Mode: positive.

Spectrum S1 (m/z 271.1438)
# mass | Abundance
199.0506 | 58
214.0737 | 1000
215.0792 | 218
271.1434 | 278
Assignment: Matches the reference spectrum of Quinolactacin A. Formula C16H18N2O2, ion [M+H]+, structure CCC(C)C1NC(=O)c2c1n(C)c1ccccc1c2=O. Compound class: Quinolines and derivatives. Eluted at 3.4 min.
Peak formulas, by exact mass: 199.0506 = C11H7N2O2+ (C5H12 lost); 214.0737 = C12H10N2O2+•; 271.1434 = C16H19N2O2+ (precursor)

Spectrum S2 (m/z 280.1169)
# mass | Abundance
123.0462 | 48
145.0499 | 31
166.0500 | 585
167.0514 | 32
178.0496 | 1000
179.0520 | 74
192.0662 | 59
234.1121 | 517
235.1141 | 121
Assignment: Ion formula C14H18NO5+; adduct and structure open. Likely class: Carboxylic acids and derivatives. Eluted at 3.5 min.
Peak formulas, by exact mass: 166.0500 = C8H8NO3+; 178.0496 = C9H8NO3+; 192.0662 = C10H10NO3+ (C4H8O2 lost); 234.1121 = C13H16NO3+ (CH2O2 lost)

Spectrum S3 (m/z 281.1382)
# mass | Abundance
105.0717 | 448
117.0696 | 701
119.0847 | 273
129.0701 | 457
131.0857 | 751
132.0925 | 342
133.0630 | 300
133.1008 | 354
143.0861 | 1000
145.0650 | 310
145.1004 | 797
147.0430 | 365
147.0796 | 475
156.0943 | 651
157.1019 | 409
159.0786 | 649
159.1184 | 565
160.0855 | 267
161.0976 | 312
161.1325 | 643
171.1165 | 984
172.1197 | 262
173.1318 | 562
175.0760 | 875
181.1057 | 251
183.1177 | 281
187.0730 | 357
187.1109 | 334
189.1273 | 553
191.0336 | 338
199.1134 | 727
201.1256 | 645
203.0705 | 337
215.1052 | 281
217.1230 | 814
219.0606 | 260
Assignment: Likely formula C15H20O5 ([M+H]+, ion C15H21O5+). Likely class: Prenol lipids. Eluted at 4.0 min.
Peak formulas, by exact mass: 117.0696 = C9H9+; 119.0847 = C9H11+; 129.0701 = C10H9+; 131.0857 = C10H11+; 132.0925 = C10H12+•; 133.1008 = C10H13+; 143.0861 = C11H11+; 145.0650 = C10H9O+; 145.1004 = C11H13+; 147.0796 = C10H11O+; 156.0943 = C12H12+•; 157.1019 = C12H13+; 161.1325 = C12H17+; 171.1165 = C13H15+; 173.1318 = C13H17+; 175.0760 = C11H11O2+; 183.1177 = C14H15+ (CH6O5 lost); 187.1109 = C13H15O+ (C2H6O4 lost); 189.1273 = C13H17O+ (C2H4O4 lost); 203.0705 = C12H11O3+ (C3H10O2 lost); 217.1230 = C14H17O2+ (CH2O2 + H2O lost)
Ranked candidates for C15H20O5 [M+H]+: Koningic acid, CC(C)C1CCC2(CO2)C2C(=O)OCC(C(=O)O)=CC12: 25%; CC(C)C1CCC2=C(C(=O)OC2)C1C=C(CO)C(=O)O: 15%; aspergilloid C, CC(C)C1CCC(C(=O)O)C2C(=O)CC(C(=O)O)=CC12: 5%; something else: 55%

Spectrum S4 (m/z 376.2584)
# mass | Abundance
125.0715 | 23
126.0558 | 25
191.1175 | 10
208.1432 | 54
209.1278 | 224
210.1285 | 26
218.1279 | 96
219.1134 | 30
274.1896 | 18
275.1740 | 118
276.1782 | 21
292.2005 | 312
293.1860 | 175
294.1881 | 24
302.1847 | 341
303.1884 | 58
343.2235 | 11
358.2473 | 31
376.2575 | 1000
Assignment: Ion formula C21H34N3O3+; adduct and structure open. Likely class: Benzene and substituted derivatives. Eluted at 5.2 min.
Peak formulas, by exact mass: 125.0715 = C6H9N2O+; 126.0558 = C6H8NO2+; 209.1278 = C11H17N2O2+; 218.1279 = C12H16N3O+; 219.1134 = C12H15N2O2+; 275.1740 = C16H23N2O2+; 292.2005 = C16H26N3O2+ (C5H8O lost); 293.1860 = C16H25N2O3+ (C5H9N lost); 302.1847 = C17H24N3O2+ (C4H10O lost); 358.2473 = C21H32N3O2+ (H2O lost); 376.2575 = C21H34N3O3+ (precursor)

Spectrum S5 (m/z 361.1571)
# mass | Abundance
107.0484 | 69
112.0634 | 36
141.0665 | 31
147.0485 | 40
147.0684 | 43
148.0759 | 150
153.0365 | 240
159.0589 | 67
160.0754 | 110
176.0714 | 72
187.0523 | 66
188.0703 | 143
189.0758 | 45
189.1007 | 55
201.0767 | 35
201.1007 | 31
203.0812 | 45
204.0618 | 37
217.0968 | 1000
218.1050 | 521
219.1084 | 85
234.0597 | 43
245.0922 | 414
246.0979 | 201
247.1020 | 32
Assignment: Tentative: Fusaperazine E (C19H24N2O3S, [M+H]+), CSC1C(=O)N(C)C(=Cc2ccc(OCC=C(C)C)cc2)C(=O)N1C, or a close isomer. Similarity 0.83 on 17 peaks. Eluted at 5.6 min.
Peak formulas, by exact mass: 107.0484 = C7H7O+; 141.0665 = C6H9N2O2+; 148.0759 = C9H10NO+; 153.0365 = C8H9OS+; 159.0589 = C6H11N2OS+; 160.0754 = C10H10NO+; 176.0714 = C10H10NO2+; 188.0703 = C11H10NO2+; 217.0968 = C12H13N2O2+; 218.1050 = C12H14N2O2+•; 245.0922 = C13H13N2O3+

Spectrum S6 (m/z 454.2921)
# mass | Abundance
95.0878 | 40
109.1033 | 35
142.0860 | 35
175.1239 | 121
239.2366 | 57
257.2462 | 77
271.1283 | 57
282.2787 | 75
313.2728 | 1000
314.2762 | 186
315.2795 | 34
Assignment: lysophosphatidylethanolamine; LPE 16:0; C21H44NO7P; [M+H]+. Eluted at 5.8 min.
Peak formulas, by exact mass: 239.2366 = C16H31O+; 257.2462 = C16H33O2+; 282.2787 = C18H36NO+; 313.2728 = C19H37O3+

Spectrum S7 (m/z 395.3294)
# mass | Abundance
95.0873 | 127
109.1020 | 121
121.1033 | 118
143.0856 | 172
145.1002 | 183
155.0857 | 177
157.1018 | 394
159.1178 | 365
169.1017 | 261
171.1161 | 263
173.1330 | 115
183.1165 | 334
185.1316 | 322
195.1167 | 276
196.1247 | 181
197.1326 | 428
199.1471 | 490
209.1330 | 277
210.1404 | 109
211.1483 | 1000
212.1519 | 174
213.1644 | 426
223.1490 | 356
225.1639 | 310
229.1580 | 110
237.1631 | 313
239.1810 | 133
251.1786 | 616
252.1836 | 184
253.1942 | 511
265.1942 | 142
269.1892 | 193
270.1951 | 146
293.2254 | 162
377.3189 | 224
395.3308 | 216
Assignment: Ion formula C28H43O+; adduct and structure open. Likely class: Steroids and steroid derivatives. Eluted at 7.1 min.
Peak formulas, by exact mass: 109.1020 = C8H13+; 143.0856 = C11H11+; 145.1002 = C11H13+; 155.0857 = C12H11+; 157.1018 = C12H13+; 159.1178 = C12H15+; 169.1017 = C13H13+; 171.1161 = C13H15+; 173.1330 = C13H17+; 183.1165 = C14H15+; 185.1316 = C14H17+; 195.1167 = C15H15+; 196.1247 = C15H16+•; 197.1326 = C15H17+; 199.1471 = C15H19+; 209.1330 = C16H17+; 210.1404 = C16H18+•; 211.1483 = C16H19+; 213.1644 = C16H21+; 223.1490 = C17H19+; 225.1639 = C17H21+; 229.1580 = C16H21O+; 237.1631 = C18H21+; 251.1786 = C19H23+; 253.1942 = C19H25+; 265.1942 = C20H25+; 269.1892 = C19H25O+; 293.2254 = C22H29+; 377.3189 = C28H41+ (H2O lost); 395.3308 = C28H43O+ (precursor)
Ranked candidates: Cerevisterol, CC(C)C(C)C=CC(C)C1CCC2C3=CC(O)C4(O)CC(O)CCC4(C)C3CCC21C as [M+H-2H2O]+: 16%; ergosta-5,7,22,24(28)-tetraen-3beta-ol, C=C(C=CC(C)C1CCC2C3=CC=C4CC(O)CCC4(C)C3CCC21C)C(C)C as [M+H]+: 14%; 2beta,3beta,12alpha-trihydroxyergosta-7,22-diene, CC(C)C(C)C=CC(C)C1CCC2C3=CCC4CC(O)C(O)CC4(C)C3CC(O)C21C as [M+H-2H2O]+: 6%; something else: 64%

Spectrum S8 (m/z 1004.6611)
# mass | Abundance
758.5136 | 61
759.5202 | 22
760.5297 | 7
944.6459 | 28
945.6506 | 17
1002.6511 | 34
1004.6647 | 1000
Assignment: Unknown. Eluted at 7.2 min.

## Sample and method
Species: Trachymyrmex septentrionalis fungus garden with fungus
MS platform: maXis
Extract: dichloromethane-methanol 2:1
Method: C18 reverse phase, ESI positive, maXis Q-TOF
Strain: JKS1884
Material: fungus garden
Study: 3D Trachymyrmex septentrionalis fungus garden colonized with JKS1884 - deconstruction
